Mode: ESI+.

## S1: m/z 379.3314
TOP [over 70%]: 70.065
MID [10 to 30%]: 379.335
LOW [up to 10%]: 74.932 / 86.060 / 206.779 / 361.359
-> The ion is C23H43N2O2+. Another ion of the same compound would help confirm this. Estimated probability 0.92. Eluted at 7.1 min.
Annotated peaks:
- m/z 379.335 C23H43N2O2+ (precursor)
- m/z 86.060 C4H8NO+
- m/z 70.065 C4H8N+

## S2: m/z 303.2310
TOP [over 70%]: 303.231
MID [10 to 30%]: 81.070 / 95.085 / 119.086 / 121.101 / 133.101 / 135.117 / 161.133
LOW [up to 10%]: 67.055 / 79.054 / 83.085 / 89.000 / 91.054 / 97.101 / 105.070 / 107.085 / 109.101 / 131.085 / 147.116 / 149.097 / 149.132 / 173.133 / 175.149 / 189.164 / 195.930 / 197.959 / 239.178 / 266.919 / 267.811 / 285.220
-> The ion is C20H31O2+. Estimated probability 1.00. Eluted at 7.4 min.
Annotated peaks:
- m/z 303.231 C20H31O2+ (precursor)
- m/z 239.178 C18H23+ (C2H8O2 lost)
- m/z 189.164 C14H21+ (C6H10O2 lost)
- m/z 175.149 C13H19+ (C7H12O2 lost)
- m/z 173.133 C13H17+ (C7H14O2 lost)
- m/z 161.133 C12H17+ (C8H14O2 lost)
- m/z 149.132 C11H17+ (C9H14O2 lost)
- m/z 149.097 C10H13O+ (C10H18O lost)
- m/z 147.116 C11H15+ (C9H16O2 lost)
- m/z 135.117 C10H15+ (C10H16O2 lost)
- m/z 133.101 C10H13+ (C10H18O2 lost)
- m/z 131.085 C10H11+ (C10H20O2 lost)
- m/z 121.101 C9H13+ (C11H18O2 lost)
- m/z 119.086 C9H11+ (C11H20O2 lost)
- m/z 109.101 C8H13+ (C12H18O2 lost)
- m/z 107.085 C8H11+ (C12H20O2 lost)
- m/z 105.070 C8H9+ (C12H22O2 lost)
- m/z 97.101 C7H13+
- m/z 95.085 C7H11+
- m/z 91.054 C7H7+
- m/z 83.085 C6H11+
- m/z 81.070 C6H9+
- m/z 79.054 C6H7+
- m/z 67.055 C5H7+

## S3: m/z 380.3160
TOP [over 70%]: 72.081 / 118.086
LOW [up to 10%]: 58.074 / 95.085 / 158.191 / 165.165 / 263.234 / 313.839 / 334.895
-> Likely formula C23H41NO3 ([M+H]+, ion C23H42NO3+). Estimated probability 0.94. Eluted at 7.7 min.
Annotated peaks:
- m/z 158.191 C10H24N+
- m/z 118.086 C5H12NO2+
- m/z 95.085 C7H11+
- m/z 72.081 C4H10N+

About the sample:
Sample origin: Homo sapiens
Mass spectrometer: Q Exactive
Preparation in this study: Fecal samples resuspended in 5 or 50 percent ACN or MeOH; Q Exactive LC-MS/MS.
Sample metadata: material: feces; extract: 5% acetonitrile
Dataset: Fecal characterization test dataset
Tags: feces
Repository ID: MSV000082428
